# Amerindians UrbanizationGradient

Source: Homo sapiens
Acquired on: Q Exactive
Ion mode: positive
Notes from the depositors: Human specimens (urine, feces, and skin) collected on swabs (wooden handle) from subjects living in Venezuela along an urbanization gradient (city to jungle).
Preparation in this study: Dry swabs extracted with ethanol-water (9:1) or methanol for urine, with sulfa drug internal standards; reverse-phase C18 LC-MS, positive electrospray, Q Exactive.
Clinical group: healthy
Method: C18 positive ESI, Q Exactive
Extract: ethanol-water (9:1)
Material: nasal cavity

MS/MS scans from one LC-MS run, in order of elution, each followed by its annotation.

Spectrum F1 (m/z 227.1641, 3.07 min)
	109.1014; 100 <C8H13+>
	127.0755; 99 <C7H11O2+>
	151.1120; 64 <C10H15O+>
	123.0806; 62
	99.0442; 61 <C5H7O2+>
	209.1539; 60 <C13H21O2+>
	83.0494; 51 <C5H7O+>
	191.1066; 51
	133.1013; 48
	71.0496; 46 <C4H7O+>
	93.0700; 42 <C7H9+>
	163.1120; 42 <C11H15O+>
	99.0805; 38
	121.1013; 37
	173.1329; 35 <C13H17+>
	81.0702; 35 <C6H9+>
	125.0963; 34
	107.0856; 32 <C8H11+>
	153.0914; 32 <C9H13O2+>
	191.1435; 31 <C13H19O+>
	127.1118; 30 <C8H15O+>
	95.0856; 30 <C7H11+>
	149.1327; 29 <C11H17+>
	111.0805; 27 <C7H11O+>
	209.1179; 27
	181.1227; 25
	109.0650; 25 <C7H9O+>
	111.0441; 24
	149.0963; 23 <C10H13O+>
	119.0854; 22 <C9H11+>
	131.0856; 21 <C10H11+>
	135.0804; 20
	69.0703; 20 <C5H9+>
	85.0650; 20 <C5H9O+>
	105.0700; 19 <C8H9+>
	97.0649; 16 <C6H9O+>
Assignment: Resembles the [M+H]+ spectrum of 7-methylidene-10-oxo-4-propan-2-ylundec-5-enoic acid (C=C(C=CC(CCC(=O)O)C(C)C)CCC(C)=O, m/z 253.1798); the precursor differs by -C2H2. That gives C13H22O3 ([M+H]+). The link is tentative.

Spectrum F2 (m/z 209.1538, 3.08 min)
	99.0441; 100 <C5H7O2+>
	109.1013; 78 <C8H13+>
	99.0805; 78 <C6H11O+>
	153.0911; 67 <C9H13O2+>
	93.0700; 43 <C7H9+>
	133.1012; 42
	127.0754; 32 <C7H11O2+>
	71.0495; 25 <C4H7O+>
	111.0805; 23 <C7H11O+>
	83.0494; 21 <C5H7O+>
	109.0649; 21 <C7H9O+>
	151.1119; 18 <C10H15O+>
	173.1327; 18 <C13H17+>
	84.9599; 16
	81.0701; 16 <C6H9+>
	107.0856; 15 <C8H11+>
	135.0805; 14 <C9H11O+>
	149.1326; 11 <C11H17+>
	209.1537; 11 <C13H21O2+ (precursor)>
	191.1431; 10 <C13H19O+>
	191.1068; 10
	121.1012; 10
	105.0700; 10 <C8H9+>
	145.1013; 9 <C11H13+>
	131.0856; 9 <C10H11+>
	123.0805; 9
	163.1120; 8 <C11H15O+>
	85.0649; 8 <C5H9O+>
	143.9969; 8
	147.1170; 8 <C11H15+>
	67.0546; 7 <C5H7+>
	95.0492; 7 <C6H7O+>
	119.0857; 7 <C9H11+>
	69.0703; 7 <C5H9+>
	59.0497; 5 <C3H7O+>
	149.0965; 5 <C10H13O+>
Assignment: The ion is C13H21O2+. Estimated probability 1.00.

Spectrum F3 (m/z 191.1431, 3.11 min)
	133.1013; 100
	105.9631; 51
	173.1327; 50 <C13H17+>
	191.1431; 42 <C13H19O+ (precursor)>
	145.1014; 42 <C11H13+>
	131.0857; 38 <C10H11+>
	105.0701; 35 <C8H9+>
	167.9774; 34
	69.0703; 29 <C5H9+>
	107.0856; 28 <C8H11+>
	149.0124; 28
	109.0650; 27 <C7H9O+>
	135.0805; 26 <C9H11O+>
	147.1168; 25 <C11H15+>
	121.1013; 25
	139.9823; 24
	119.0856; 23 <C9H11+>
	93.0701; 22 <C7H9+>
	149.1327; 20 <C11H17+>
	81.0701; 18 <C6H9+>
	95.0857; 16 <C7H11+>
	173.0965; 15
	149.0969; 13 <C10H13O+>
	128.0196; 13
	116.9663; 13
	167.9635; 13
	73.0653; 12 <C4H9O+>
	56.9653; 12
	149.9526; 11
	163.1119; 11 <C11H15O+>
	91.0543; 11 <C7H7+>
	131.0495; 11
	101.0599; 10
	133.0651; 9 <C9H9O+>
	135.1169; 9 <C10H15+>
	163.0755; 9
Assignment: The ion is C13H19O+. Estimated probability 0.99.

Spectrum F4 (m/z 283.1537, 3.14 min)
	227.1281; 100 <C12H19O4+>
	265.1434; 96 <C15H21O4+>
	99.0442; 91 <C5H7O2+>
	163.1120; 89 <C11H15O+>
	135.1169; 60 <C10H15+>
	93.0701; 45 <C7H9+>
	107.0492; 44 <C7H7O+>
	247.1331; 42 <C15H19O3+>
	283.1528; 39 <C15H23O5+ (precursor)>
	95.0857; 38 <C7H11+>
	145.1014; 35 <C11H13+>
	183.1020; 30 <C10H15O3+>
	107.0857; 28 <C8H11+>
	205.1227; 27 <C13H17O2+>
	109.0649; 23 <C7H9O+>
	121.1013; 23
	123.0806; 22
	181.1225; 20 <C11H17O2+>
	85.0650; 19 <C5H9O+>
	187.1121; 19 <C13H15O+>
	165.0911; 19 <C10H13O2+>
	81.0701; 18 <C6H9+>
	119.0857; 18 <C9H11+>
	101.0598; 16 <C5H9O2+>
	137.0962; 16 <C9H13O+>
	71.0495; 14 <C4H7O+>
	79.0546; 12 <C6H7+>
	95.0494; 11 <C6H7O+>
	125.0599; 11 <C7H9O2+>
	159.1171; 11 <C12H15+>
	223.1330; 11 <C13H19O3+>
	219.1382; 11 <C14H19O2+>
	229.1222; 11 <C15H17O2+>
	83.0494; 11 <C5H7O+>
	181.0864; 11 <C10H13O3+>
	108.0526; 11
Assignment: C15H23O5+; most likely C15H22O5 as [M+H]+. No structure assigned. Estimated probability 0.90.

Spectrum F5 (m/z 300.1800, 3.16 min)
	265.1434; 100 <C15H21O4+>
	107.0492; 97 <C7H7O+>
	99.0441; 37 <C5H7O2+>
	247.1329; 24 <C15H19O3+>
	183.1019; 19 <C10H15O3+>
	121.1012; 17
	93.0699; 14 <C7H9+>
	108.0525; 14
	283.1523; 13
	205.1226; 12 <C13H17O2+>
	187.1112; 11 <C13H15O+>
	181.0861; 10 <C10H13O3+>
	85.0650; 10 <C5H9O+>
	137.0961; 10 <C9H13O+>
	101.0598; 10 <C5H9O2+>
	163.1123; 9 <C11H15O+>
	133.0649; 8 <C9H9O+>
	123.0804; 8
	109.0650; 7 <C7H9O+>
	227.1276; 7 <C12H19O4+>
	81.0701; 7 <C6H9+>
	165.0907; 7 <C10H13O2+>
	229.1228; 6 <C15H17O2+>
	95.0856; 6 <C7H11+>
	107.0855; 6 <C8H11+>
	147.0803; 6 <C10H11O+>
	135.1169; 6 <C10H15+>
	219.1380; 5 <C14H19O2+>
	111.0803; 5 <C7H11O+>
	266.1475; 5
	145.1014; 5 <C11H13+>
	71.0495; 5 <C4H7O+>
	141.0918; 4 <C8H13O2+>
	83.0495; 4 <C5H7O+>
	95.0493; 4 <C6H7O+>
	159.1172; 4 <C12H15+>
Assignment: C15H26NO5+; most likely C15H22O5 as [M+NH4]+. No structure assigned. Estimated probability 0.99.

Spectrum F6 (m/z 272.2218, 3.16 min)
	127.0754; 100 <C7H11O2+>
	215.1437; 30
	145.1011; 15 <C11H13+>
	83.0493; 15 <C5H7O+>
	237.1483; 14
	173.1324; 14 <C13H17+>
	111.0806; 14 <C7H11O+>
	209.1535; 14 <C13H21O2+>
	81.0701; 13 <C6H9+>
	153.0911; 13
	99.0442; 12 <C5H7O2+>
	133.1015; 10
	93.0699; 10 <C7H9+>
	99.0805; 10 <C6H11O+>
	95.0857; 10 <C7H11+>
	121.1012; 10
	107.0854; 9 <C8H11+>
	151.1117; 9
	109.1013; 9 <C8H13+>
	109.0646; 9 <C7H9O+>
	135.0802; 9 <C9H11O+>
	119.0855; 8 <C9H11+>
	197.1332; 8
	157.1015; 8
	169.0860; 8
	85.0650; 7 <C5H9O+>
	83.0857; 7 <C6H11+>
	131.0854; 7 <C10H11+>
	71.0495; 7 <C4H7O+>
	97.0649; 7 <C6H9O+>
	149.0963; 7 <C10H13O+>
	69.0703; 6 <C5H9+>
	95.0493; 6 <C6H7O+>
	125.0960; 6
	159.1169; 6 <C12H15+>
	67.0547; 6 <C5H7+>
Assignment: C15H30NO3+; most likely C15H26O3 as [M+NH4]+. No structure assigned. Estimated probability 0.81.

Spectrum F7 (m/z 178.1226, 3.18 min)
	178.1227; 100 <C11H16NO+ (precursor)>
	119.0492; 49 <C8H7O+>
	58.0656; 21 <C3H8N+>
	91.0543; 13 <C7H7+>
	147.0439; 2
	59.0735; 2
	120.0525; 2
	133.1014; 2
	121.1011; 1
	105.0698; 1
	161.0595; 1
	131.0860; 1
	119.0856; 1
	93.0698; 1
	88.0216; 1
	159.1171; 1
Assignment: The ion is C11H16NO+. Estimated probability 1.00.
Structure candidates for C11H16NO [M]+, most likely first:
(2-formylphenyl)methyl-trimethylazanium, C[N+](C)(C)Cc1ccccc1C=O (0.16)
trimethyl(phenacyl)azanium, C[N+](C)(C)CC(=O)c1ccccc1 (0.09)
(3-formylphenyl)methyl-trimethylazanium, C[N+](C)(C)Cc1cccc(C=O)c1 (0.06)
something else (0.69)

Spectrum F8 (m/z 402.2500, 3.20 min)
	349.2012; 100 <C20H29O5+>
	99.0441; 92 <C5H7O2+>
	125.0962; 74
	245.1382; 47 <C12H21O5+>
	123.0805; 45
	107.0856; 44 <C8H11+>
	367.2120; 43 <C20H31O6+>
	189.1124; 42 <C9H17O4+>
	97.1014; 37 <C7H13+>
	183.1017; 37 <C10H15O3+>
	165.0912; 35 <C10H13O2+>
	139.0753; 34 <C8H11O2+>
	97.0648; 34 <C6H9O+>
	109.0649; 31 <C7H9O+>
	95.0856; 27 <C7H11+>
	331.1902; 24 <C20H27O4+>
	267.1590; 24 <C15H23O4+>
	111.0807; 23 <C7H11O+>
	81.0701; 22 <C6H9+>
	149.0960; 22 <C10H13O+>
	93.0699; 22 <C7H9+>
	109.1013; 21 <C8H13+>
	167.0704; 21 <C9H11O3+>
	85.0650; 21 <C5H9O+>
	127.0756; 20 <C7H11O2+>
	137.0960; 20 <C9H13O+>
	121.1012; 20
	71.0496; 19 <C4H7O+>
	125.0599; 18 <C7H9O2+>
	167.1065; 18 <C10H15O2+>
	143.1069; 17 <C8H15O2+>
	83.0493; 17 <C5H7O+>
	55.0548; 17 <C4H7+>
	101.0599; 16 <C5H9O2+>
	246.1419; 16
	135.0802; 16 <C9H11O+>
Assignment: C20H36NO7+; most likely C20H32O7 as [M+NH4]+. No structure assigned. Estimated probability 0.96.

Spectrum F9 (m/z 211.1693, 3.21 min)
	109.1012; 100 <C8H13+>
	135.1168; 86 <C10H15+>
	95.0856; 34 <C7H11+>
	175.1482; 30 <C13H19+>
	119.0855; 25
	133.1012; 25
	193.1587; 24 <C13H21O+>
	107.0856; 21 <C8H11+>
	137.0961; 20 <C9H13O+>
	81.0701; 16 <C6H9+>
	151.1482; 16 <C11H19+>
	151.1118; 15 <C10H15O+>
	69.0702; 14 <C5H9+>
	121.1012; 14
	123.0805; 14
	109.0649; 13 <C7H9O+>
	83.0493; 12 <C5H7O+>
	123.1168; 11 <C9H15+>
	93.0699; 10 <C7H9+>
	83.0857; 9 <C6H11+>
	67.0546; 9 <C5H7+>
	99.0441; 8 <C5H7O2+>
	149.1325; 8 <C11H17+>
	105.0700; 8 <C8H9+>
	55.0547; 6 <C4H7+>
	69.0338; 6 <C4H5O+>
	71.0495; 6 <C4H7O+>
	85.0650; 5 <C5H9O+>
	99.0805; 5 <C6H11O+>
	95.0492; 5 <C6H7O+>
	153.0911; 4 <C9H13O2+>
	147.1168; 4 <C11H15+>
	153.1274; 4 <C10H17O+>
	111.0804; 4 <C7H11O+>
	193.1224; 4
	135.0807; 4
Assignment: The ion is C13H23O2+. Estimated probability 1.00.

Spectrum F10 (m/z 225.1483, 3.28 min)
	225.1487; 100 <C13H21O3+ (precursor)>
	155.1067; 93 <C9H15O2+>
	85.0650; 85 <C5H9O+>
	207.1381; 56 <C13H19O2+>
	162.0075; 54
	123.0805; 46
	109.0649; 41 <C7H9O+>
	107.0857; 38 <C8H11+>
	71.0495; 36 <C4H7O+>
	184.0932; 33
	99.0441; 33 <C5H7O2+>
	84.9599; 31
	149.0963; 31 <C10H13O+>
	193.0988; 24
	95.0856; 24 <C7H11+>
	133.1015; 24
	121.1014; 24
	81.0701; 23 <C6H9+>
	147.1169; 23 <C11H15+>
	93.0700; 22 <C7H9+>
	140.0829; 19
	143.9967; 19
	119.0857; 19 <C9H11+>
	165.1276; 18 <C11H17O+>
	137.0963; 17 <C9H13O+>
	105.0701; 16 <C8H9+>
	95.0493; 16 <C6H7O+>
	189.1275; 16 <C13H17O+>
	125.0962; 15
	97.0650; 14 <C6H9O+>
	109.1011; 14 <C8H13+>
	161.0961; 14 <C11H13O+>
	175.0878; 13
	143.0542; 13
	56.9652; 13
	67.0547; 12 <C5H7+>
Assignment: The ion is C13H21O3+. Estimated probability 1.00.

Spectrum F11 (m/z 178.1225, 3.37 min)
	178.1228; 100 <C11H16NO+ (precursor)>
	119.0493; 50 <C8H7O+>
	58.0657; 19 <C3H8N+>
	91.0543; 14 <C7H7+>
	133.1013; 2
	147.0442; 2
	59.0734; 2
	120.0526; 2
	88.0215; 1
	161.0602; 1
	105.0700; 1
	105.0335; 1
	119.0857; 1
Assignment: The ion is C11H16NO+. Estimated probability 1.00.
Structure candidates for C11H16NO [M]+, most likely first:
(2-formylphenyl)methyl-trimethylazanium, C[N+](C)(C)Cc1ccccc1C=O (0.16)
trimethyl(phenacyl)azanium, C[N+](C)(C)CC(=O)c1ccccc1 (0.09)
(3-formylphenyl)methyl-trimethylazanium, C[N+](C)(C)Cc1cccc(C=O)c1 (0.06)
something else (0.69)

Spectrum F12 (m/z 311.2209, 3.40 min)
	125.0962; 100
	107.0856; 45 <C8H11+>
	127.1118; 43 <C8H15O+>
	193.1588; 41 <C13H21O+>
	211.1693; 32 <C13H23O2+>
	155.1067; 28 <C9H15O2+>
	175.1483; 27 <C13H19+>
	189.1275; 26
	123.0805; 25
	71.0495; 23 <C4H7O+>
	169.1225; 23 <C10H17O2+>
	109.1013; 21 <C8H13+>
	105.0700; 21 <C8H9+>
	293.2103; 19 <C18H29O3+>
	275.2002; 19 <C18H27O2+>
	99.0805; 18 <C6H11O+>
	99.0442; 17 <C5H7O2+>
	85.0649; 17 <C5H9O+>
	133.1012; 16
	93.0700; 16 <C7H9+>
	69.0339; 16 <C4H5O+>
	165.1275; 15 <C11H17O+>
	149.0963; 14 <C10H13O+>
	127.0753; 13 <C7H11O2+>
	151.1119; 13 <C10H15O+>
	95.0856; 13 <C7H11+>
	147.1169; 13 <C11H15+>
	119.0855; 12 <C9H11+>
	135.1168; 12 <C10H15+>
	121.1012; 10
	137.0962; 10 <C9H13O+>
	81.0701; 9 <C6H9+>
	257.1902; 8 <C18H25O+>
	171.1169; 8 <C13H15+>
	181.1223; 8 <C11H17O2+>
	135.0805; 8 <C9H11O+>
Assignment: The ion is C18H31O4+. Estimated probability 1.00.

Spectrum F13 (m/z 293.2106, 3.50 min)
	247.1694; 100 <C16H23O2+>
	99.0806; 93 <C6H11O+>
	71.0859; 79 <C5H11+>
	123.0805; 65
	247.0855; 52
	95.0856; 46 <C7H11+>
	275.2004; 44 <C18H27O2+>
	105.0700; 40 <C8H9+>
	81.0701; 39 <C6H9+>
	107.0857; 38 <C8H11+>
	229.1592; 37 <C16H21O+>
	119.0857; 36 <C9H11+>
	93.0701; 35 <C7H9+>
	109.1014; 32 <C8H13+>
	293.2104; 30 <C18H29O3+ (precursor)>
	147.1170; 29 <C11H15+>
	109.0650; 28 <C7H9O+>
	127.1118; 28 <C8H15O+>
	133.1013; 28
	159.1173; 26 <C12H15+>
	151.1119; 26 <C10H15O+>
	149.0964; 26 <C10H13O+>
	177.1277; 25 <C12H17O+>
	145.1014; 25 <C11H13+>
	121.1012; 25
	135.0807; 23 <C9H11O+>
	131.0855; 22 <C10H11+>
	257.1901; 22 <C18H25O+>
	137.0960; 22 <C9H13O+>
	99.0443; 21 <C5H7O2+>
	229.0754; 21
	155.1070; 21 <C9H15O2+>
	189.1274; 20 <C13H17O+>
	67.0547; 20 <C5H7+>
	151.0756; 20 <C9H11O2+>
	275.1635; 20
Assignment: The ion is C18H29O3+. Estimated probability 1.00.

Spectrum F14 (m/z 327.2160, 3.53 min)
	163.1120; 100 <C11H15O+>
	291.1947; 63 <C18H27O3+>
	249.1850; 61 <C16H25O2+>
	205.1226; 58
	223.1331; 55 <C13H19O3+>
	99.0442; 52 <C5H7O2+>
	155.1069; 50 <C9H15O2+>
	107.0857; 49 <C8H11+>
	193.1224; 40 <C12H17O2+>
	127.1118; 39 <C8H15O+>
	95.0857; 37 <C7H11+>
	93.0702; 34 <C7H9+>
	125.0961; 33
	109.0650; 32 <C7H9O+>
	71.0496; 31 <C4H7O+>
	109.1014; 31 <C8H13+>
	309.2057; 31 <C18H29O4+>
	99.0806; 28 <C6H11O+>
	123.0806; 28
	97.0649; 27 <C6H9O+>
	81.0702; 26 <C6H9+>
	167.1068; 25 <C10H15O2+>
	273.1847; 23 <C18H25O2+>
	121.1013; 23
	119.0857; 22 <C9H11+>
	137.0962; 21 <C9H13O+>
	111.0807; 21 <C7H11O+>
	83.0494; 21 <C5H7O+>
	67.0547; 19 <C5H7+>
	135.1169; 19 <C10H15+>
	153.0910; 19 <C9H13O2+>
	145.1012; 19 <C11H13+>
	95.0493; 18 <C6H7O+>
	151.1118; 18 <C10H15O+>
	149.0964; 18 <C10H13O+>
	127.0755; 18 <C7H11O2+>
Assignment: The ion is C18H31O5+. Estimated probability 0.99.

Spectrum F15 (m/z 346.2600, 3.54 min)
	153.0911; 100 <C9H13O2+>
	123.0806; 81
	171.1020; 67 <C9H15O3+>
	107.0856; 65 <C8H11+>
	99.0805; 61 <C6H11O+>
	293.2101; 55 <C18H29O3+>
	93.0700; 54 <C7H9+>
	95.0856; 54 <C7H11+>
	151.0757; 52 <C9H11O2+>
	135.0804; 52 <C9H11O+>
	275.2002; 51 <C18H27O2+>
	163.1121; 46 <C11H15O+>
	125.0963; 46
	249.1852; 43 <C16H25O2+>
	81.0702; 42 <C6H9+>
	71.0858; 41 <C5H11+>
	155.1068; 40 <C9H15O2+>
	121.1012; 37
	109.1012; 35 <C8H13+>
	133.1012; 33
	105.0700; 31 <C8H9+>
	151.1116; 29 <C10H15O+>
	141.0908; 27 <C8H13O2+>
	119.0857; 26 <C9H11+>
	135.1167; 26 <C10H15+>
	137.0960; 26 <C9H13O+>
	95.0493; 26 <C6H7O+>
	111.0806; 26 <C7H11O+>
	145.1010; 26 <C11H13+>
	99.0441; 24 <C5H7O2+>
	67.0547; 24 <C5H7+>
	127.1116; 24 <C8H15O+>
	79.0545; 24 <C6H7+>
	109.0648; 23 <C7H9O+>
	147.1171; 22 <C11H15+>
	149.0957; 22 <C10H13O+>
Assignment: C18H36NO5+; most likely C18H32O5 as [M+NH4]+. No structure assigned. Estimated probability 0.98.

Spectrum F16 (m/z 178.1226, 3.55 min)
	178.1228; 100 <C11H16NO+ (precursor)>
	119.0493; 50 <C8H7O+>
	58.0657; 20 <C3H8N+>
	91.0543; 14 <C7H7+>
	147.0443; 2
	59.0735; 2
	161.0601; 1
	119.0853; 1
	120.0524; 1
	105.0700; 1
	88.0219; 1
	133.1013; 1
Assignment: The ion is C11H16NO+. Estimated probability 1.00.
Structure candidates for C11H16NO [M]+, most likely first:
(2-formylphenyl)methyl-trimethylazanium, C[N+](C)(C)Cc1ccccc1C=O (0.16)
trimethyl(phenacyl)azanium, C[N+](C)(C)CC(=O)c1ccccc1 (0.09)
(3-formylphenyl)methyl-trimethylazanium, C[N+](C)(C)Cc1cccc(C=O)c1 (0.06)
something else (0.69)

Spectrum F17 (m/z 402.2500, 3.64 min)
	99.0441; 100 <C5H7O2+>
	125.0960; 85
	95.0857; 69 <C7H11+>
	183.1017; 64 <C10H15O3+>
	107.0856; 62 <C8H11+>
	121.1014; 61
	109.0648; 56 <C7H9O+>
	149.0965; 55 <C10H13O+>
	83.0493; 52 <C5H7O+>
	123.0805; 52
	165.0910; 52 <C10H13O2+>
	81.0700; 51 <C6H9+>
	93.0701; 50 <C7H9+>
	71.0495; 46 <C4H7O+>
	97.0647; 41 <C6H9O+>
	167.1069; 40 <C10H15O2+>
	109.1012; 40 <C8H13+>
	349.2384; 39
	97.1013; 39 <C7H13+>
	95.0492; 36 <C6H7O+>
	135.0804; 34 <C9H11O+>
	125.0600; 33 <C7H9O2+>
	119.0856; 32 <C9H11+>
	133.1010; 32
	137.0960; 32 <C9H13O+>
	151.1121; 32 <C10H15O+>
	367.2113; 31 <C20H31O6+>
	111.0805; 30 <C7H11O+>
	59.0497; 30 <C3H7O+>
	101.0597; 30 <C5H9O2+>
	79.0544; 30 <C6H7+>
	55.0548; 29 <C4H7+>
	179.1064; 29 <C11H15O2+>
	153.0910; 29 <C9H13O2+>
	143.1063; 28 <C8H15O2+>
	139.0751; 27 <C8H11O2+>
Assignment: C20H36NO7+; most likely C20H32O7 as [M+NH4]+. No structure assigned. Estimated probability 0.94.

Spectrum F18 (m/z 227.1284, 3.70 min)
	227.1281; 100 <C12H19O4+ (precursor)>
	109.1013; 86 <C8H13+>
	125.0962; 69
	97.1013; 44 <C7H13+>
	107.0856; 38 <C8H11+>
	151.1120; 34 <C10H15O+>
	209.1539; 29
	123.0806; 29
	189.1126; 28 <C9H17O4+>
	71.0495; 27 <C4H7O+>
	93.0701; 26 <C7H9+>
	67.0547; 26 <C5H7+>
	127.1119; 25 <C8H15O+>
	99.0806; 23 <C6H11O+>
	81.0701; 23 <C6H9+>
	83.0857; 23 <C6H11+>
	99.0442; 22 <C5H7O2+>
	95.0857; 21 <C7H11+>
	133.1012; 19
	55.0548; 18 <C4H7+>
	84.9599; 17
	162.0077; 17
	121.1013; 17
	79.0545; 16 <C6H7+>
	85.0650; 16 <C5H9O+>
	191.1431; 16
	135.0806; 15 <C9H11O+>
	111.0806; 14 <C7H11O+>
	149.1327; 13 <C11H17+>
	69.0703; 13 <C5H9+>
	191.1067; 13 <C12H15O2+>
	131.0858; 13 <C10H11+>
	173.1325; 12
	180.1745; 12
	167.1427; 11
	163.1118; 11 <C11H15O+>
Assignment: The ion is C12H19O4+. Estimated probability 0.99.
